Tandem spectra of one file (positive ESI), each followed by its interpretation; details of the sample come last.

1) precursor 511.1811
strong (over 50%) | 171.1169 [C13H15+],217.1224 [C14H17O2+]
medium (15 to 50%) | 105.0703 [C8H9+],129.0700 [C10H9+],143.0856 [C11H11+],145.1012 [C11H13+],181.1012 [C14H13+],199.1119 [C14H15O+],245.1172 [C15H17O3+]
weak (up to 15%) | 69.0344 [C4H5O+],79.0549 [C6H7+],81.0342 [C5H5O+],81.0707 [C6H9+],85.0291 [C4H5O2+],87.0082 [C3H3O3+],91.0548 [C7H7+],97.0289 [C5H5O2+],105.0188 [C3H5O4+],109.0288 [C6H5O2+],115.0546 [C9H7+],117.0701 [C9H9+],119.0860 [C9H11+],127.0393 [C6H7O3+],128.0622 [C10H8+•],131.0858 [C10H11+],141.0696 [C11H9+],142.0778,155.0858 [C12H11+],156.0937 [C12H12+•],157.1013 [C12H13+],161.0601 [C10H9O2+],166.0782,169.1010 [C13H13+],173.1331 [C13H17+],197.0970 [C14H13O+],227.1058
Interpretation: Composition C24H31O12+; not identified further. Confidence 0.99. Energy setting: 27.5.

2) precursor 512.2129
strong (over 50%) | 229.1222 [C15H17O2+]
medium (15 to 50%) | 85.0290 [C4H5O2+],109.0288 [C6H5O2+],127.0391 [C6H7O3+],155.0854 [C12H11+],157.1012 [C12H13+],183.1169 [C14H15+],211.1120 [C15H15O+]
weak (up to 15%) | 69.0343 [C4H5O+],79.0549 [C6H7+],81.0341 [C5H5O+],81.0705 [C6H9+],87.0081 [C3H3O3+],91.0547 [C7H7+],93.0703 [C7H9+],97.0290 [C5H5O2+],105.0186 [C3H5O4+],105.0702 [C8H9+],117.0700 [C9H9+],119.0857 [C9H11+],128.0622,129.0701 [C10H9+],131.0855 [C10H11+],141.0697 [C11H9+],142.0778,143.0855 [C11H11+],153.0699 [C12H9+],168.0935 [C13H12+•],181.1011 [C14H13+],193.1014 [C15H13+],201.0912 [C13H13O2+],201.1275 [C14H17O+],213.0393 [C9H9O6+],231.0507 [C9H11O7+],247.1332 [C15H19O3+],459.1635
Interpretation: Likely formula C24H30O11 ([M+NH4]+, ion C24H34NO11+). Confidence 0.94. Energy setting: 27.5.

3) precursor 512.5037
strong (over 50%) | 512.5034 [precursor]
medium (15 to 50%) | 57.0707 [C4H9+],70.0659 [C4H8N+],88.0763 [C4H10NO+],256.2633 [C16H34NO+],283.2630 [C18H35O2+]
weak (up to 15%) | 58.0660 [C3H8N+],67.0549 [C5H7+],69.0706 [C5H9+],71.0862 [C5H11+],81.0704 [C6H9+],85.1017 [C6H13+],95.0860 [C7H11+],102.0917 [C5H12NO+],228.2322 [C14H30NO+],274.2735,311.2943 [C20H39O2+]
Interpretation: Composition C32H66NO3+; not identified further. Confidence 0.99. Energy setting: 27.5.

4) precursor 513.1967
strong (over 50%) | 131.0856 [C10H11+],145.1012 [C11H13+],173.1327 [C13H17+],219.1380 [C14H19O2+]
medium (15 to 50%) | 85.0291 [C4H5O2+],105.0703 [C8H9+],109.0287 [C6H5O2+],119.0857 [C9H11+],127.0392 [C6H7O3+],143.0855 [C11H11+],247.1695 [C16H23O2+],265.1804 [C16H25O3+]
weak (up to 15%) | 53.0394 [C4H5+],69.0343 [C4H5O+],81.0342 [C5H5O+],81.0705 [C6H9+],83.0498 [C5H7O+],87.0083 [C3H3O3+],91.0548 [C7H7+],93.0704 [C7H9+],95.0497 [C6H7O+],97.0290 [C5H5O2+],99.0446 [C5H7O2+],105.0189 [C3H5O4+],107.0860 [C8H11+],117.0702 [C9H9+],133.1012 [C10H13+],145.0495 [C6H9O4+],147.1170 [C11H15+],155.0854 [C12H11+],165.1277 [C11H17O+],183.1173 [C14H15+],191.1068 [C12H15O2+],201.1267,229.1221 [C15H17O2+],247.1321
Interpretation: Composition C24H33O12+; not identified further. Confidence 0.98. Energy setting: 27.5.

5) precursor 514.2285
strong (over 50%) | 185.1326 [C14H17+],231.1379 [C15H19O2+]
medium (15 to 50%) | 69.0342 [C4H5O+],81.0706 [C6H9+],85.0291 [C4H5O2+],91.0547 [C7H7+],105.0703 [C8H9+],109.0287 [C6H5O2+],119.0859 [C9H11+],127.0391 [C6H7O3+],129.0701 [C10H9+],131.0857 [C10H11+],143.0857 [C11H11+],145.1012 [C11H13+],157.1013 [C12H13+],159.1166 [C12H15+],195.1172 [C15H15+],203.1434 [C14H19O+],213.1276 [C15H17O+]
weak (up to 15%) | 69.9145,79.0548 [C6H7+],81.0343 [C5H5O+],87.0084 [C3H3O3+],93.0705 [C7H9+],95.0860 [C7H11+],97.0290 [C5H5O2+],105.0188 [C3H5O4+],107.0860 [C8H11+],117.0704 [C9H9+],128.0621 [C10H8+•],142.0777 [C11H10+•],145.0496 [C6H9O4+],155.0858 [C12H11+],159.0291 [C6H7O5+],175.0754 [C11H11O2+],249.1482 [C15H21O3+]
Interpretation: Likely formula C24H32O11 ([M+NH4]+, ion C24H36NO11+). Likely class: Prenol lipids. Confidence 0.98. Energy setting: 27.5.

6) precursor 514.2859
strong (over 50%) | 81.0341 [C5H5O+],193.1224 [C12H17O2+],267.1593 [C15H23O4+],285.1696
medium (15 to 50%) | 70.0658,83.0862 [C6H11+],86.0971,95.0496 [C6H7O+],175.1112 [C12H15O+]
weak (up to 15%) | 55.0551 [C4H7+],67.0551 [C5H7+],79.0549 [C6H7+],81.0704 [C6H9+],85.0291 [C4H5O2+],91.0548 [C7H7+],93.0703 [C7H9+],95.0860 [C7H11+],105.0704 [C8H9+],107.0493 [C7H7O+],107.0859 [C8H11+],111.0808 [C7H11O+],119.0859 [C9H11+],127.0390 [C6H7O3+],129.0701 [C10H9+],131.0856 [C10H11+],133.0650 [C9H9O+],145.1022 [C11H13+],147.1168 [C11H15+],149.0963 [C10H13O+],157.1013 [C12H13+],171.1171 [C13H15+],192.1019 [C11H14NO2+],267.1194,309.1697,323.1233,429.2111
Interpretation: Likely formula C22H40O12 ([M+NH4]+, ion C22H44NO12+). Confidence 0.93. Energy setting: 27.5.

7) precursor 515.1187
strong (over 50%) | 295.0602 [C17H11O5+],341.0658 [C18H13O7+]
medium (15 to 50%) | 70.0659,221.0598 [C15H9O2+],223.0757 [C15H11O2+],249.0548 [C16H9O3+],251.0705 [C16H11O3+],267.0653 [C16H11O4+],269.0807 [C16H13O4+],313.0706 [C17H13O6+]
weak (up to 15%) | 72.0816,85.0291 [C4H5O2+],86.0971,120.0811,160.0519,181.0648 [C13H9O+],187.1081,193.0651 [C14H9O+],205.0648 [C15H9O+],229.1553,233.0602 [C16H9O2+],277.0497 [C17H9O4+],323.0545,497.1060
Interpretation: Level 4: C25H23O12+. Energy setting: 27.5.

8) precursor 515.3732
strong (over 50%) | 67.0551 [C5H7+],93.0704 [C7H9+],515.3734 [precursor]
medium (15 to 50%) | 55.0551 [C4H7+],69.0707 [C5H9+],79.0549 [C6H7+],81.0705 [C6H9+],91.0547 [C7H7+],95.0861 [C7H11+],105.0702 [C8H9+],107.0858 [C8H11+],119.0857 [C9H11+],121.1013 [C9H13+],135.1169 [C10H15+],145.1012 [C11H13+]
weak (up to 15%) | 55.0186 [C3H3O+],57.0343 [C3H5O+],83.0500 [C5H7O+],83.0863 [C6H11+],95.0497 [C6H7O+],97.0653 [C6H9O+],97.1016 [C7H13+],109.1016 [C8H13+],117.0704 [C9H9+],131.0857 [C10H11+],133.1016 [C10H13+],147.1169 [C11H15+],153.1274 [C10H17O+],157.1015 [C12H13+],159.1167 [C12H15+],161.1326 [C12H17+],171.1180 [C13H15+],173.1332 [C13H17+],261.2226 [C18H29O+],405.3181,423.3248
Interpretation: Composition C32H51O5+; not identified further. Confidence 0.99. Energy setting: 27.5.

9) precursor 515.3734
strong (over 50%) | 515.3736 [precursor]
medium (15 to 50%) | 55.0551 [C4H7+],67.0550 [C5H7+],79.0549 [C6H7+],81.0706 [C6H9+],91.0548 [C7H7+],93.0704 [C7H9+],95.0860 [C7H11+],105.0704 [C8H9+],107.0860 [C8H11+],119.0859 [C9H11+],121.1015 [C9H13+],135.1170 [C10H15+],145.1013 [C11H13+]
weak (up to 15%) | 69.0707 [C5H9+],70.0472,83.0499 [C5H7O+],83.0862 [C6H11+],95.0497 [C6H7O+],97.0654 [C6H9O+],97.1016 [C7H13+],109.1016 [C8H13+],117.0703 [C9H9+],129.0701 [C10H9+],131.0857 [C10H11+],133.1014 [C10H13+],143.0854 [C11H11+],147.1165 [C11H15+],153.1275 [C10H17O+],157.1013 [C12H13+],159.1166 [C12H15+],163.1120 [C11H15O+],171.1168 [C13H15+],173.1329 [C13H17+],423.3241,497.3622 [C32H49O4+ (H2O lost)]
Interpretation: Composition C32H51O5+; not identified further. Confidence 0.99. Energy setting: 27.5.

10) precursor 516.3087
strong (over 50%) | 184.0733 [C5H15NO4P+]
medium (15 to 50%) | 86.0970 [C5H12N+],125.0000 [C2H6O4P+]
weak (up to 15%) | 60.0816 [C3H10N+]
Interpretation: [M+H]+ of LPC 18:4, C26H46NO7P (rule-based lipid annotation). Energy setting: 27.5.

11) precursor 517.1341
strong (over 50%) | 163.0390 [C9H7O3+]
medium (15 to 50%) | 135.0442 [C8H7O2+]
weak (up to 15%) | 89.0392 [C7H5+],117.0338 [C8H5O+],145.0285 [C9H5O2+]
Interpretation: Isochlorogenic acid A, O=C(C=Cc1ccc(O)c(O)c1)OC1CC(O)(C(=O)O)CC(OC(=O)C=Cc2ccc(O)c(O)c2)C1O or a close isomer (C25H24O12, [M+H]+). Likely class: Organooxygen compounds. Confidence 0.95. Energy setting: 27.5.
Structure candidates for C25H24O12 [M+H]+, most likely first: 0.42 Isochlorogenic acid A, O=C(C=Cc1ccc(O)c(O)c1)OC1CC(O)(C(=O)O)CC(OC(=O)C=Cc2ccc(O)c(O)c2)C1O; 0.17 3,4-di-O-caffeoylquinic acid, O=C(C=Cc1ccc(O)c(O)c1)OC1CC(O)(C(=O)O)CC(O)C1OC(=O)C=Cc1ccc(O)c(O)c1; 0.13 Cynarin, O=C(C=Cc1ccc(O)c(O)c1)OC1CC(OC(=O)C=Cc2ccc(O)c(O)c2)(C(=O)O)CC(O)C1O; 0.06 1,4-Dicaffeoylquinic acid, O=C(C=Cc1ccc(O)c(O)c1)OC1C(O)CC(OC(=O)C=Cc2ccc(O)c(O)c2)(C(=O)O)CC1O; 0.22 not listed

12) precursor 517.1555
strong (over 50%) | 163.0390 [C9H7O3+]
medium (15 to 50%) | 135.0440 [C8H7O2+]
weak (up to 15%) | 89.0390 [C7H5+],117.0339 [C8H5O+],145.0284 [C9H5O2+]
Interpretation: Composition C22H29O14+; not identified further. Confidence 1.00. Energy setting: 27.5.

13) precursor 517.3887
strong (over 50%) | 517.3890 [precursor]
medium (15 to 50%) | 67.0550 [C5H7+],79.0549 [C6H7+],81.0706 [C6H9+],91.0548 [C7H7+],93.0704 [C7H9+],95.0861 [C7H11+],105.0702 [C8H9+],107.0859 [C8H11+],119.0858 [C9H11+],121.1014 [C9H13+],131.0857 [C10H11+],133.1013 [C10H13+],145.1012 [C11H13+],499.3789 [C32H51O4+ (H2O lost)]
weak (up to 15%) | 55.0551 [C4H7+],57.0344 [C3H5O+],69.0707 [C5H9+],83.0860 [C6H11+],97.1016 [C7H13+],109.1015 [C8H13+],117.0702 [C9H9+],123.1168 [C9H15+],135.1169 [C10H15+],143.0856 [C11H11+],147.1169 [C11H15+],149.1324 [C11H17+],157.1011 [C12H13+],159.1171 [C12H15+],161.1327 [C12H17+],171.1168 [C13H15+],173.1328 [C13H17+],185.1329 [C14H17+],187.1480 [C14H19+],425.3422 [C29H45O2+ (C3H8O3 lost)],443.3522 [C29H47O3+ (C3H6O2 lost)]
Interpretation: Composition C32H53O5+; not identified further. Confidence 0.98. Energy setting: 27.5.

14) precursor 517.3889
strong (over 50%) | 517.3892 [precursor]
medium (15 to 50%) | 67.0550 [C5H7+],79.0549 [C6H7+],81.0706 [C6H9+],91.0548 [C7H7+],93.0705 [C7H9+],95.0861 [C7H11+],105.0702 [C8H9+],107.0859 [C8H11+],119.0858 [C9H11+],121.1014 [C9H13+],131.0857 [C10H11+],133.1013 [C10H13+],145.1012 [C11H13+],499.3779 [C32H51O4+ (H2O lost)]
weak (up to 15%) | 55.0551 [C4H7+],57.0344 [C3H5O+],69.0707 [C5H9+],83.0862 [C6H11+],109.1015 [C8H13+],117.0702 [C9H9+],135.1169 [C10H15+],143.0857 [C11H11+],147.1169 [C11H15+],149.1326 [C11H17+],157.1012 [C12H13+],159.1169 [C12H15+],161.1324 [C12H17+],171.1167 [C13H15+],173.1328 [C13H17+],185.1326 [C14H17+],187.1477 [C14H19+],259.2054 [C18H27O+],407.3315 [C29H43O+],425.3409,443.3528 [C29H47O3+ (C3H6O2 lost)]
Interpretation: Composition C32H53O5+; not identified further. Confidence 0.98. Energy setting: 27.5.

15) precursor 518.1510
strong (over 50%) | 203.0340 [C11H7O4+]
medium (15 to 50%) | 72.0816,85.0291 [C4H5O2+],279.0498 [C13H11O7+],291.0499 [C14H11O7+],339.0709 [C15H15O9+]
weak (up to 15%) | 69.0343 [C4H5O+],97.0290 [C5H5O2+],127.0392 [C6H7O3+],145.0497 [C6H9O4+],147.0441 [C9H7O2+],149.0237 [C8H5O3+],163.0390 [C9H7O3+],177.0187 [C9H5O4+],201.1238,205.0500 [C11H9O4+],215.0345 [C12H7O4+],229.1189,231.0291 [C12H7O5+],233.0448 [C12H9O5+],261.0401 [C13H9O6+],321.0601,356.0984 [C15H18NO9+],518.1547 [precursor]
Interpretation: Likely formula C21H24O14 ([M+NH4]+, ion C21H28NO14+). Confidence 0.95. Energy setting: 27.5.

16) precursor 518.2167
strong (over 50%) | 76.0222 [C2H6NS+],179.0484 [C5H11N2O3S+],308.0908 [C10H18N3O6S+]
medium (15 to 50%) | 58.9958 [C2H3S+],81.0341 [C5H5O+],84.0450 [C4H6NO+],116.0167 [C4H6NOS+],162.0219 [C5H8NO3S+],211.1329 [C12H19O3+],233.0589
weak (up to 15%) | 55.0551 [C4H7+],67.0549 [C5H7+],79.0548 [C6H7+],81.0705 [C6H9+],83.0497 [C5H7O+],83.0862 [C6H11+],86.9905 [C3H3OS+],91.0547 [C7H7+],95.0496 [C6H7O+],105.0703 [C8H9+],119.0856 [C9H11+],130.0499 [C5H8NO3+],142.0322 [C6H8NOS+],144.0113 [C5H6NO2S+],170.0273 [C7H8NO2S+],175.1119 [C12H15O+],193.1223 [C12H17O2+],245.0589
Interpretation: Likely formula C22H35N3O9S ([M+H]+, ion C22H36N3O9S+). Likely class: Carboxylic acids and derivatives. Confidence 0.91. Energy setting: 27.5.

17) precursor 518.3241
strong (over 50%) | 104.1074 [C5H14NO+],184.0733 [C5H15NO4P+]
medium (15 to 50%) | 60.0816 [C3H10N+],86.0970 [C5H12N+],125.0000 [C2H6O4P+],518.3241 [precursor]
weak (up to 15%) | 71.0737,500.3131
Interpretation: LPC 18:3, C26H48NO7P, [M+H]+; lysophosphatidylcholine by its class-specific fragments. Energy setting: 27.5.

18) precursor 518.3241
strong (over 50%) | 184.0734 [C5H15NO4P+]
medium (15 to 50%) | 86.0971 [C5H12N+],125.0000 [C2H6O4P+]
weak (up to 15%) | 60.0816 [C3H10N+]
Interpretation: Level 3: LPC 18:3 | C26H48NO7P | [M+H]+. Energy setting: 27.5.

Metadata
Species named by the depositors: Taraxacum mongolicum
Acquired on: Q Exactive
Data set: Reference metabolome of Taraxacum mongolicum, several tissues, redundant spectra removed
